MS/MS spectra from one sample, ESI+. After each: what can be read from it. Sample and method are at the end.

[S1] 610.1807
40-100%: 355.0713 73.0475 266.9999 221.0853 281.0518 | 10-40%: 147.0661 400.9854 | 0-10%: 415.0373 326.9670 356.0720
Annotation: Unassigned. Eluted at 18.1 min.

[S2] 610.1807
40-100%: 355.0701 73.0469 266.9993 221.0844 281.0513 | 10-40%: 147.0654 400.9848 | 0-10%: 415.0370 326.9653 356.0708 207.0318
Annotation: Unassigned. Eluted at 18.2 min.

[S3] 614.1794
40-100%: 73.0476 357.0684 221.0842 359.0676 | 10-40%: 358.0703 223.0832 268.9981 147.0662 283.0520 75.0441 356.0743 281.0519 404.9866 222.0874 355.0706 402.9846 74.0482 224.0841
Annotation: Unknown. Eluted at 18.3 min.

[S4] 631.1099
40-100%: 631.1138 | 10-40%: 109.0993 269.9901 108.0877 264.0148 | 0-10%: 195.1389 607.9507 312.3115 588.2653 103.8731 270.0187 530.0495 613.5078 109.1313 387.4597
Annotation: Not annotated. Eluted at 18.3 min.

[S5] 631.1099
40-100%: 631.1146 [precursor] 111.0812 [C7H11O+] 209.1524 173.0967 | 10-40%: 344.0115 89.0589 [C4H9O2+] 163.0721 187.1113 | 0-10%: 163.1039 89.0830 111.1218 307.8352
Annotation: Best formula C25H17F3N8O9 as [M+H]+; not identified further. Eluted at 18.3 min.

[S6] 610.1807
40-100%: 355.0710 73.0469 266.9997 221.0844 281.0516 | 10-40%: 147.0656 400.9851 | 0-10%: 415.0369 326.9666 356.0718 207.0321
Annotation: No confident match or formula. Eluted at 18.3 min.

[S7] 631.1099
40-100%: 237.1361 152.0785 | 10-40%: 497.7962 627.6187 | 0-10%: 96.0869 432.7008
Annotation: Unknown. Eluted at 18.3 min.

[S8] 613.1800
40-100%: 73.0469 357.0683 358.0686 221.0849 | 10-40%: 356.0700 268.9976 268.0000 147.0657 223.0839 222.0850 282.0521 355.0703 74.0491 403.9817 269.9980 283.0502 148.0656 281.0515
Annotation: No annotation. Eluted at 18.3 min.

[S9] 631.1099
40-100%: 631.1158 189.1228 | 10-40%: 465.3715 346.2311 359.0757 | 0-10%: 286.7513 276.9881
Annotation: No confident match or formula. Eluted at 18.3 min.

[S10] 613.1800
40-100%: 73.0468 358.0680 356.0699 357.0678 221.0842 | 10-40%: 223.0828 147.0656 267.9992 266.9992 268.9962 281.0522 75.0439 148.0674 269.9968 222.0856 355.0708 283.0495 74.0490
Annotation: Not annotated. Eluted at 18.3 min.

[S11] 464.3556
40-100%: 171.1379 [C10H19O2+ from *CCOC(=O)C(CC)CCCC] 57.0699 [C4H9+ from *CCCC] | 10-40%: 73.0285 [C3H5O2+] | 0-10%: 144.0127
Annotation: Best structure, with high confidence: Tetraethylene glycol di(2-ethylhexanoate), CCCCC(CC)C(=O)OCCOCCOCCOCCOC(=O)C(CC)CCCC (C24H46O7, [M+NH4]+). (p = 0.91). Eluted at 18.4 min.
Ranked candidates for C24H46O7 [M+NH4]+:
- Tetraethylene glycol di(2-ethylhexanoate), CCCCC(CC)C(=O)OCCOCCOCCOCCOC(=O)C(CC)CCCC (0.91)
- none of these (0.09)

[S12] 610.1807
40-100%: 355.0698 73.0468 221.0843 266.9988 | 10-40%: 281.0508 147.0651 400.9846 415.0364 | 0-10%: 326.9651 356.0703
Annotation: Not annotated. Eluted at 18.4 min.

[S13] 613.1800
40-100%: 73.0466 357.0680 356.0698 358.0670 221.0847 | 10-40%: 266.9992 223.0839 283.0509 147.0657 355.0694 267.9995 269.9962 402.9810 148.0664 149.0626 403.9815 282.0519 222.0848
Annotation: No confident match or formula. Eluted at 18.4 min.

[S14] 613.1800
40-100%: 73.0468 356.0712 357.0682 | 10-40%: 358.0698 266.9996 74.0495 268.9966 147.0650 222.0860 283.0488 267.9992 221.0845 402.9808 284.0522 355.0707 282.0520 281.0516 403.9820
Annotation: Not annotated. Eluted at 18.4 min.

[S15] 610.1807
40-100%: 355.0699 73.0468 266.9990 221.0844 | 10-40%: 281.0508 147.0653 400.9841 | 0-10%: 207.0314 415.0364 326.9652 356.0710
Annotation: No confident match or formula. Eluted at 18.5 min.

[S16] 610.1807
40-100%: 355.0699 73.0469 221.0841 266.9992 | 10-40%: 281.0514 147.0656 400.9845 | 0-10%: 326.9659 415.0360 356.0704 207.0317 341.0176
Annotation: No annotation. Eluted at 18.5 min.

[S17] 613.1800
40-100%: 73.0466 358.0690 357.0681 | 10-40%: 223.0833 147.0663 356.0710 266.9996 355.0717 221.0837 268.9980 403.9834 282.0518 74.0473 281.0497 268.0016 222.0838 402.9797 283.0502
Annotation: No annotation. Eluted at 18.5 min.

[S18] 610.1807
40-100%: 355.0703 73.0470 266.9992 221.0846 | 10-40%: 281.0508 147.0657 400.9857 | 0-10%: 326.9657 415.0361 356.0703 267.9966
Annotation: No annotation. Eluted at 18.5 min.

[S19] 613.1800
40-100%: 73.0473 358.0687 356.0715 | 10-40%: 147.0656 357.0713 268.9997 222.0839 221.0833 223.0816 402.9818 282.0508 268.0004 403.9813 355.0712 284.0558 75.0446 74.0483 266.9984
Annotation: Not annotated. Eluted at 18.5 min.

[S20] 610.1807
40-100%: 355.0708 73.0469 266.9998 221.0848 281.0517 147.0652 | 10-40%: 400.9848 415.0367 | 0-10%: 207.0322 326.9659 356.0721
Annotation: Unknown. Eluted at 18.5 min.

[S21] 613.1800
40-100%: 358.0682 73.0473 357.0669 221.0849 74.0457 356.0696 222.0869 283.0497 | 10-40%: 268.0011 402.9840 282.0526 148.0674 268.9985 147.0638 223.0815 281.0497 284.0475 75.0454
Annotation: Unassigned. Eluted at 18.5 min.

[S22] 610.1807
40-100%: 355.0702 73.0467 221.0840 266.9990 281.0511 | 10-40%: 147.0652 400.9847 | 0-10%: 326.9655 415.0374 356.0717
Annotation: Unknown. Eluted at 18.6 min.

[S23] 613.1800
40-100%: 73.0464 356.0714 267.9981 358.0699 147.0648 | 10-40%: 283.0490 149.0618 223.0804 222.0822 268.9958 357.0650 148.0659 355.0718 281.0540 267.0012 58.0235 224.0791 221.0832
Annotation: No confident match or formula. Eluted at 18.6 min.

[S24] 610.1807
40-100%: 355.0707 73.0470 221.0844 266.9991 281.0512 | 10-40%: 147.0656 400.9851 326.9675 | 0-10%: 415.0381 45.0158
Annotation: Unknown. Eluted at 18.6 min.

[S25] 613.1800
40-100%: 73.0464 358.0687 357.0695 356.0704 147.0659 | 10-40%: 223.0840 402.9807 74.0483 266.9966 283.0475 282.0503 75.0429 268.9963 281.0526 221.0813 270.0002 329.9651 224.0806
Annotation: No annotation. Eluted at 18.7 min.

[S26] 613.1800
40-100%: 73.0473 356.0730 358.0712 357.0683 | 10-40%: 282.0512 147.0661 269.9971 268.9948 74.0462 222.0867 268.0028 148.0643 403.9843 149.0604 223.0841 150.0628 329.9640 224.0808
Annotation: Unknown. Eluted at 18.7 min.

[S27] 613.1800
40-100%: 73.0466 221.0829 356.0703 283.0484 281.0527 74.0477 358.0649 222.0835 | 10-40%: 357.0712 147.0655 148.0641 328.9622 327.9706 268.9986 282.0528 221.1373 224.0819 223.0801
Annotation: No confident match or formula. Eluted at 18.7 min.

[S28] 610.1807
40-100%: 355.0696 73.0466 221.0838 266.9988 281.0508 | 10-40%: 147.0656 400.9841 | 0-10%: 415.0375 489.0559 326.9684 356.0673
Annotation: Not annotated. Eluted at 18.7 min.

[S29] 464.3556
40-100%: 171.1379 [C10H19O2+ from *CCOC(=O)C(CC)CCCC] 57.0702 [C4H9+ from *CCCC] | 10-40%: 73.0280 [C3H5O2+] | 0-10%: 297.3555 79.0149
Annotation: Best structure, with high confidence: Tetraethylene glycol di(2-ethylhexanoate), CCCCC(CC)C(=O)OCCOCCOCCOCCOC(=O)C(CC)CCCC (C24H46O7, [M+NH4]+). (p = 0.91). Eluted at 18.8 min.
Ranked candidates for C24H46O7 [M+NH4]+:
- Tetraethylene glycol di(2-ethylhexanoate), CCCCC(CC)C(=O)OCCOCCOCCOCCOC(=O)C(CC)CCCC (0.91)
- none of these (0.09)

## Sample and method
Species: Sandwithia guyanensis
Mass spectrometer: 6520 Quadrupole Time-of-Flight LC/MS
Preparation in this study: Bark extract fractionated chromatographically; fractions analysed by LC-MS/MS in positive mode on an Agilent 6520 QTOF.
Material: bark
Fraction: F14
Study: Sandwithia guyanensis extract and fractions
Tags: Sandwithia, Euphorbiaceae
Accession: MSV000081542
